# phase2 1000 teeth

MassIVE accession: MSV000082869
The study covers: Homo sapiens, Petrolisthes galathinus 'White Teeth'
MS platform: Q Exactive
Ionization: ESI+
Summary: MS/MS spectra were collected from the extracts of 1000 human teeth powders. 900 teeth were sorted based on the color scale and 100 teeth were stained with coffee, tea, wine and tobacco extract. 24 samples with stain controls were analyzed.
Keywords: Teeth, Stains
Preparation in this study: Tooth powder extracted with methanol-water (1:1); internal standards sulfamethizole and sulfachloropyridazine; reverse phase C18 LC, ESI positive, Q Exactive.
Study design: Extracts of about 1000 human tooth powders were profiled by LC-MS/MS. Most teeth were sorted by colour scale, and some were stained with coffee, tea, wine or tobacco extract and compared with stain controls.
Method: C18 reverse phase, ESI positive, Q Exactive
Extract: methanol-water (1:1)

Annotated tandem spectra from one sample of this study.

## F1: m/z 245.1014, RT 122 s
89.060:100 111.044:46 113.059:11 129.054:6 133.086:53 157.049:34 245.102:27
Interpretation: Ion formula probably C11H17O6+. Confidence 0.51.
Peak formulas, by exact mass: 89.060 C4H9O2+ | 111.044 C6H7O2+ | 113.059 C6H9O2+ | 129.054 C6H9O3+ | 133.086 C6H13O3+ | 157.049 C7H9O4+ (C4H8O2 lost) | 245.102 C11H17O6+ precursor

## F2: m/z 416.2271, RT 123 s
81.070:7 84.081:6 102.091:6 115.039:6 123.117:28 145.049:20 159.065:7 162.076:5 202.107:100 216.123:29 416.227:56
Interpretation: Ion C20H34NO8+, likely [M+H]+ of C20H33NO8; structure open. Confidence 0.95.
Peak formulas, by exact mass: 81.070 C6H9+ | 84.081 C5H10N+ | 102.091 C5H12NO+ | 115.039 C5H7O3+ | 123.117 C9H15+ | 145.049 C6H9O4+ | 159.065 C7H11O4+ | 162.076 C6H12NO4+ | 202.107 C9H16NO4+ | 216.123 C10H18NO4+ | 416.227 C20H34NO8+ precursor
Candidates for C20H33NO8 [M+H]+, with the chance of each: COC(=O)CCC(=O)OC1CC(C)(C)N(CCOC(=O)CCC(=O)O)C(C)(C)C1 (in silico), p=0.21 | none of these, p=0.79

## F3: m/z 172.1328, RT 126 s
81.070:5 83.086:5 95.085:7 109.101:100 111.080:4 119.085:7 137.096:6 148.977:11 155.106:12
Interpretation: Ion C9H18NO2+, likely [M+NH4]+ of C9H14O2; structure open. Confidence 0.83.
Peak formulas, by exact mass: 81.070 C6H9+ (C3H9NO2 lost) | 83.086 C6H11+ (C3H7NO2 lost) | 95.085 C7H11+ (C2H7NO2 lost) | 109.101 C8H13+ (CH5NO2 lost) | 111.080 C7H11O+ (C2H7NO lost) | 119.085 C9H11+ (2 H2O + NH3 lost) | 137.096 C9H13O+ (H2O + NH3 lost) | 155.106 C9H15O2+ (NH3 lost)

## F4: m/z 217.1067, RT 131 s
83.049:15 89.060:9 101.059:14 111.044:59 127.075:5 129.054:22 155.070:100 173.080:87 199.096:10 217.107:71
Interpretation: Composition C10H17O5+; not identified further. Confidence 0.99.
Peak formulas, by exact mass: 83.049 C5H7O+ | 89.060 C4H9O2+ | 101.059 C5H9O2+ | 111.044 C6H7O2+ | 127.075 C7H11O2+ (C3H6O3 lost) | 129.054 C6H9O3+ (C4H8O2 lost) | 155.070 C8H11O3+ (C2H6O2 lost) | 173.080 C8H13O4+ (C2H4O lost) | 199.096 C10H15O4+ (H2O lost) | 217.107 C10H17O5+ precursor

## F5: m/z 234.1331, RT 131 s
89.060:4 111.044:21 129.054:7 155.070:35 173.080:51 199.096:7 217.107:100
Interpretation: Composition C10H20NO5+; not identified further. Confidence 1.00.
Peak formulas, by exact mass: 89.060 C4H9O2+ | 111.044 C6H7O2+ | 129.054 C6H9O3+ | 155.070 C8H11O3+ (C2H9NO2 lost) | 173.080 C8H13O4+ (C2H7NO lost) | 199.096 C10H15O4+ (H2O + NH3 lost) | 217.107 C10H17O5+ (NH3 lost)

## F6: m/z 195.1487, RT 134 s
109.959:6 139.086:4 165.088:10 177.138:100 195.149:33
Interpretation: Ion formula probably C11H19N2O+. Confidence 0.84.
Peak formulas, by exact mass: 139.086 C7H11N2O+ (C4H8 lost) | 177.138 C11H17N2+ (H2O lost) | 195.149 C11H19N2O+ precursor

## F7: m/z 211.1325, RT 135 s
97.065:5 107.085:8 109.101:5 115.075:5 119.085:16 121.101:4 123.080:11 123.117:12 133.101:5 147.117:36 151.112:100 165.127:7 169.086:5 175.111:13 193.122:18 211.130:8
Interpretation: Ion C12H19O3+, likely [M+H]+ of C12H18O3; structure open. Confidence 0.89.
Peak formulas, by exact mass: 97.065 C6H9O+ | 107.085 C8H11+ | 109.101 C8H13+ | 115.075 C6H11O2+ (C6H8O lost) | 119.085 C9H11+ (C3H8O3 lost) | 121.101 C9H13+ (C3H6O3 lost) | 123.080 C8H11O+ (C4H8O2 lost) | 123.117 C9H15+ (C3H4O3 lost) | 133.101 C10H13+ (C2H6O3 lost) | 147.117 C11H15+ (CH2O2 + H2O lost) | 151.112 C10H15O+ (C2H4O2 lost) | 165.127 C11H17O+ (CH2O2 lost) | 169.086 C9H13O3+ (C3H6 lost) | 175.111 C12H15O+ (2 H2O lost) | 193.122 C12H17O2+ (H2O lost)
Candidates for C12H18O3 [M+H]+, with the chance of each: Jasmonic acid, CCC=CCC1C(=O)CCC1CC(=O)O, p=0.21 | CCCc1oc(CCC(=O)O)c(C)c1C (in silico), p=0.09 | none of these, p=0.70

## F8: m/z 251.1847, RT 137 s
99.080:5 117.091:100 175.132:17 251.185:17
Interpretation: Composition C12H27O5+; not identified further. Confidence 1.00.
Peak formulas, by exact mass: 99.080 C6H11O+ | 117.091 C6H13O2+ | 175.132 C9H19O3+ (C3H8O2 lost) | 251.185 C12H27O5+ precursor

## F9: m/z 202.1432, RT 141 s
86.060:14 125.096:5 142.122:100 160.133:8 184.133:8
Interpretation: Ion C10H20NO3+, likely [M+H]+ of C10H19NO3; structure open. Confidence 0.86.
Peak formulas, by exact mass: 86.060 C4H8NO+ | 125.096 C8H13O+ (C2H7NO2 lost) | 142.122 C8H16NO+ (C2H4O2 lost) | 160.133 C8H18NO2+ (C2H2O lost) | 184.133 C10H18NO2+ (H2O lost)

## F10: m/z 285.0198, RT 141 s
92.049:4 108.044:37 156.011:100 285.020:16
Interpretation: Level 2: Sulfachloropyridazine | C10H9ClN4O2S | [M+H]+ | Nc1ccc(S(=O)(=O)Nc2ccc(Cl)nn2)cc1.
Peak formulas, by exact mass: 92.049 C6H6N+ (piece *c1ccc(N)cc1) | 108.044 C6H6NO+ | 156.011 C6H6NO2S+ (piece *S(=O)(=O)c1ccc(N)cc1) | 285.020 C10H10ClN4O2S+ precursor

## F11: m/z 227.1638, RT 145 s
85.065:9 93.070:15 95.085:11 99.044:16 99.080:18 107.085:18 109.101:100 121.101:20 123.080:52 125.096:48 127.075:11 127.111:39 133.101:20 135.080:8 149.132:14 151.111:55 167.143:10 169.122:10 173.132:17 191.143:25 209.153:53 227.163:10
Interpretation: Ion C13H23O3+, likely [M+H]+ of C13H22O3; structure open. Confidence 0.90.
Peak formulas, by exact mass: 85.065 C5H9O+ | 93.070 C7H9+ | 95.085 C7H11+ | 99.044 C5H7O2+ | 99.080 C6H11O+ | 107.085 C8H11+ | 109.101 C8H13+ | 121.101 C9H13+ | 123.080 C8H11O+ | 125.096 C8H13O+ | 127.075 C7H11O2+ | 127.111 C8H15O+ | 133.101 C10H13+ (C3H10O3 lost) | 149.132 C11H17+ (C2H6O3 lost) | 151.111 C10H15O+ (C3H8O2 lost) | 167.143 C11H19O+ (C2H4O2 lost) | 169.122 C10H17O2+ (C3H6O lost) | 173.132 C13H17+ (3 H2O lost) | 191.143 C13H19O+ (2 H2O lost) | 209.153 C13H21O2+ (H2O lost) | 227.163 C13H23O3+ precursor
Candidates for C13H22O3 [M+H]+, with the chance of each: 6,6-dimethyl-2,5,10-undecanetrione, CC(=O)CCCC(C)(C)C(=O)CCC(C)=O, p=0.19 | none of these, p=0.81

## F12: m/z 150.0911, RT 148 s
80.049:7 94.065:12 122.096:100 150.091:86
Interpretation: Composition C9H12NO+; not identified further. Confidence 1.00.
Peak formulas, by exact mass: 80.049 C5H6N+ (C4H6O lost) | 94.065 C6H8N+ (C3H4O lost) | 122.096 C8H12N+ (CO lost) | 150.091 C9H12NO+ precursor

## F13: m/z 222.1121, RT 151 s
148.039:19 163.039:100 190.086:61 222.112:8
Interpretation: Ion C12H16NO3+, likely [M+H]+ of C12H15NO3; structure open. Class: Benzene and substituted derivatives. Confidence 0.99.
Peak formulas, by exact mass: 148.039 C8H6NO2+ (C4H10O lost) | 163.039 C9H7O3+ (C3H9N lost) | 190.086 C11H12NO2+ (CH4O lost) | 222.112 C12H16NO3+ precursor
Candidates for C12H15NO3 [M+H]+, with the chance of each: methyl 2-(propylcarbamoyl)benzoate, CCCNC(=O)c1ccccc1C(=O)OC, p=0.49 | none of these, p=0.51

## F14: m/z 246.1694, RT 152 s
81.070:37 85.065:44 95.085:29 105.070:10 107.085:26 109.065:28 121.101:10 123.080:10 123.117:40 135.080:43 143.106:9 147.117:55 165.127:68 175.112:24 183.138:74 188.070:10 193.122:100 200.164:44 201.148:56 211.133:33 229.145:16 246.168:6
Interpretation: Composition C12H24NO4+; not identified further. Confidence 1.00.
Peak formulas, by exact mass: 81.070 C6H9+ | 85.065 C5H9O+ | 95.085 C7H11+ | 105.070 C8H9+ | 107.085 C8H11+ | 109.065 C7H9O+ | 121.101 C9H13+ | 123.080 C8H11O+ | 123.117 C9H15+ | 135.080 C9H11O+ | 143.106 C8H15O2+ | 147.117 C11H15+ (CH9NO4 lost) | 165.127 C11H17O+ (CH7NO3 lost) | 175.112 C12H15O+ (H9NO3 lost) | 183.138 C11H19O2+ (CH5NO2 lost) | 193.122 C12H17O2+ (2 H2O + NH3 lost) | 200.164 C11H22NO2+ (CH2O2 lost) | 201.148 C11H21O3+ (CH3NO lost) | 211.133 C12H19O3+ (H2O + NH3 lost) | 246.168 C12H24NO4+ precursor

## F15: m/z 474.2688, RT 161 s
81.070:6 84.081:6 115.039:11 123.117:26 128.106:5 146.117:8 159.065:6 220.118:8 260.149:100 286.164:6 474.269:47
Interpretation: Ion C23H40NO9+, likely [M+H]+ of C23H39NO9; structure open. Confidence 0.94.
Peak formulas, by exact mass: 81.070 C6H9+ | 84.081 C5H10N+ | 115.039 C5H7O3+ | 123.117 C9H15+ | 128.106 C7H14NO+ | 146.117 C7H16NO2+ | 159.065 C7H11O4+ | 220.118 C9H18NO5+ | 260.149 C12H22NO5+ | 286.164 C14H24NO5+ | 474.269 C23H40NO9+ precursor
Candidates for C23H39NO9 [M+H]+, with the chance of each: COC(=O)CCC(=O)OCCOCCN1C(C)(C)CC(OC(=O)CCC(=O)OC)CC1(C)C (in silico), p=0.22 | none of these, p=0.78

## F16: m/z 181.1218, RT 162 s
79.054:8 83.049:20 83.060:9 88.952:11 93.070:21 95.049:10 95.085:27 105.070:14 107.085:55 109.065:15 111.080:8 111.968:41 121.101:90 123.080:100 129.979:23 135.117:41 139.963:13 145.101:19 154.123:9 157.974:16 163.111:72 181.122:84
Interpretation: Composition C11H17O2+; not identified further. Confidence 1.00.
Peak formulas, by exact mass: 79.054 C6H7+ | 83.049 C5H7O+ (C6H10O lost) | 93.070 C7H9+ (C4H8O2 lost) | 95.049 C6H7O+ (C5H10O lost) | 95.085 C7H11+ (C4H6O2 lost) | 105.070 C8H9+ (C3H8O2 lost) | 107.085 C8H11+ (C3H6O2 lost) | 109.065 C7H9O+ (C4H8O lost) | 111.080 C7H11O+ (C4H6O lost) | 121.101 C9H13+ (C2H4O2 lost) | 123.080 C8H11O+ (C3H6O lost) | 135.117 C10H15+ (CH2O2 lost) | 145.101 C11H13+ (2 H2O lost) | 163.111 C11H15O+ (H2O lost) | 181.122 C11H17O2+ precursor

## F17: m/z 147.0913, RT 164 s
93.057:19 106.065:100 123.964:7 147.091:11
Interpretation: Composition C9H11N2+; not identified further. Confidence 1.00.
Peak formulas, by exact mass: 93.057 C6H7N+• | 106.065 C7H8N+ (C2H3N lost) | 147.091 C9H11N2+ precursor

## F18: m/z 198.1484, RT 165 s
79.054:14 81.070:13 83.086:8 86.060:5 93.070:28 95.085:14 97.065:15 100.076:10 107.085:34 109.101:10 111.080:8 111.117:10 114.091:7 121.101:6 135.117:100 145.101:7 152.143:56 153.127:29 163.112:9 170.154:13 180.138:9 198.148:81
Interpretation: Composition C11H20NO2+; not identified further. Confidence 1.00.
Peak formulas, by exact mass: 79.054 C6H7+ | 81.070 C6H9+ | 83.086 C6H11+ | 86.060 C4H8NO+ | 93.070 C7H9+ | 95.085 C7H11+ | 97.065 C6H9O+ | 100.076 C5H10NO+ (C6H10O lost) | 107.085 C8H11+ (C3H9NO2 lost) | 109.101 C8H13+ (C3H7NO2 lost) | 111.080 C7H11O+ (C4H9NO lost) | 111.117 C8H15+ (C3H5NO2 lost) | 114.091 C6H12NO+ (C5H8O lost) | 121.101 C9H13+ (C2H7NO2 lost) | 135.117 C10H15+ (CH5NO2 lost) | 145.101 C11H13+ (2 H2O + NH3 lost) | 152.143 C10H18N+ (CH2O2 lost) | 153.127 C10H17O+ (CH3NO lost) | 163.112 C11H15O+ (H2O + NH3 lost) | 170.154 C10H20NO+ (CO lost) | 180.138 C11H18NO+ (H2O lost) | 198.148 C11H20NO2+ precursor

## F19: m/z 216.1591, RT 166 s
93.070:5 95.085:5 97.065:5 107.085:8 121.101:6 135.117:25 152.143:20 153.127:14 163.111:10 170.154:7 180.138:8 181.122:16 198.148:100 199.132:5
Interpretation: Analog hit: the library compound | CCCC(C)CC(CN)CC(=O)O | [M+H]+ | delta +27.9949 | +CO. 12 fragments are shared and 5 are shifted. That gives C11H21NO3 ([M+H]+). Treat the relationship as a lead only.
Peak formulas, by exact mass: 93.070 C7H9+ | 95.085 C7H11+ | 97.065 C6H9O+ | 107.085 C8H11+ | 135.117 C10H15+ (CH7NO3 lost) | 152.143 C10H18N+ (CH2O2 + H2O lost) | 153.127 C10H17O+ (CH5NO2 lost) | 163.111 C11H15O+ (2 H2O + NH3 lost) | 170.154 C10H20NO+ (CH2O2 lost) | 180.138 C11H18NO+ (2 H2O lost) | 181.122 C11H17O2+ (H2O + NH3 lost) | 198.148 C11H20NO2+ (H2O lost) | 199.132 C11H19O3+ (NH3 lost)

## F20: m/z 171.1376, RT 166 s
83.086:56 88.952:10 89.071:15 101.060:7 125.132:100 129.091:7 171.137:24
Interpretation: Ion C10H19O2+, likely [M+H]+ of C10H18O2; structure open. Confidence 0.98.
Peak formulas, by exact mass: 83.086 C6H11+ (C4H8O2 lost) | 101.060 C5H9O2+ (C5H10 lost) | 125.132 C9H17+ (CH2O2 lost) | 129.091 C7H13O2+ (C3H6 lost) | 171.137 C10H19O2+ precursor

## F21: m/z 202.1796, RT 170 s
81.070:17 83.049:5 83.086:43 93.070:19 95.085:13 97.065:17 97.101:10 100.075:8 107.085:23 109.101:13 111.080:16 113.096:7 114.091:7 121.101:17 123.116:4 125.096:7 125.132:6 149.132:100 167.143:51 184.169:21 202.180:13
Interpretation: Composition C11H24NO2+; not identified further. Confidence 1.00.
Peak formulas, by exact mass: 81.070 C6H9+ | 83.049 C5H7O+ | 83.086 C6H11+ | 93.070 C7H9+ | 95.085 C7H11+ | 97.065 C6H9O+ | 97.101 C7H13+ | 100.075 C5H10NO+ | 107.085 C8H11+ (C3H13NO2 lost) | 109.101 C8H13+ (C3H11NO2 lost) | 111.080 C7H11O+ (C4H13NO lost) | 113.096 C7H13O+ (C4H11NO lost) | 114.091 C6H12NO+ (C5H12O lost) | 121.101 C9H13+ (C2H11NO2 lost) | 123.116 C9H15+ (C2H9NO2 lost) | 125.096 C8H13O+ (C3H11NO lost) | 125.132 C9H17+ (C2H7NO2 lost) | 149.132 C11H17+ (2 H2O + NH3 lost) | 167.143 C11H19O+ (H2O + NH3 lost) | 184.169 C11H22NO+ (H2O lost) | 202.180 C11H24NO2+ precursor

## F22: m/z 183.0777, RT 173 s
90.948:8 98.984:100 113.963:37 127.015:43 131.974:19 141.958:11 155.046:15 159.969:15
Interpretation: Best structure, with high confidence: Triethyl phosphate, CCOP(=O)(OCC)OCC (C6H15O4P, [M+H]+). Class: Organic phosphoric acids and derivatives. Confidence 0.97.
Peak formulas, by exact mass: 98.984 H4O4P+ (C6H12 lost) | 127.015 C2H8O4P+ (C4H8 lost) | 155.046 C4H12O4P+ (C2H4 lost)
Candidates for C6H15O4P [M+H]+, with the chance of each: Triethyl phosphate, CCOP(=O)(OCC)OCC, p=0.97 | none of these, p=0.03

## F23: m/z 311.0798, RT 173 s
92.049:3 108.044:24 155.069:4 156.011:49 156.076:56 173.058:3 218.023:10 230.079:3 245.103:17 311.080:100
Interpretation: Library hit: Sulfadimethoxine; C12H14N4O4S; [M+H]+; COc1cc(NS(=O)(=O)c2ccc(N)cc2)nc(OC)n1.
Peak formulas, by exact mass: 92.049 C6H6N+ (piece *c1ccc(N)cc1) | 108.044 C6H6NO+ | 156.011 C6H6NO2S+ (piece *S(=O)(=O)c1ccc(N)cc1) | 156.076 C6H10N3O2+ (piece *Nc1cc(OC)nc(OC)n1) | 218.023 C6H8N3O4S+ (piece *S(=O)(=O)Nc1cc(OC)nc(OC)n1) | 245.103 C12H13N4O2+ (H2O2S lost) | 311.080 C12H15N4O4S+ precursor

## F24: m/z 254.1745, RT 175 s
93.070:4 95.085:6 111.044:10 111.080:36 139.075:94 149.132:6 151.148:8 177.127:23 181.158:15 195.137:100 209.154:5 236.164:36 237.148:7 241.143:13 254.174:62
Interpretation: Ion C14H24NO3+, likely [M+H]+ of C14H23NO3; structure open. Confidence 0.96.
Peak formulas, by exact mass: 93.070 C7H9+ | 95.085 C7H11+ | 111.044 C6H7O2+ | 111.080 C7H11O+ | 139.075 C8H11O2+ | 149.132 C11H17+ | 151.148 C11H19+ | 177.127 C12H17O+ (C2H7NO2 lost) | 181.158 C12H21O+ (C2H3NO2 lost) | 195.137 C12H19O2+ (C2H5NO lost) | 209.154 C13H21O2+ (CH3NO lost) | 236.164 C14H22NO2+ (H2O lost) | 237.148 C14H21O3+ (NH3 lost) | 254.174 C14H24NO3+ precursor

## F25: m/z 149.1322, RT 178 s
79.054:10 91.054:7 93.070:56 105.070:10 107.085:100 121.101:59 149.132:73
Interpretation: Composition C11H17+; not identified further. Confidence 1.00.
Peak formulas, by exact mass: 79.054 C6H7+ (C5H10 lost) | 91.054 C7H7+ (C4H10 lost) | 93.070 C7H9+ (C4H8 lost) | 105.070 C8H9+ (C3H8 lost) | 107.085 C8H11+ (C3H6 lost) | 121.101 C9H13+ (C2H4 lost) | 149.132 C11H17+ precursor
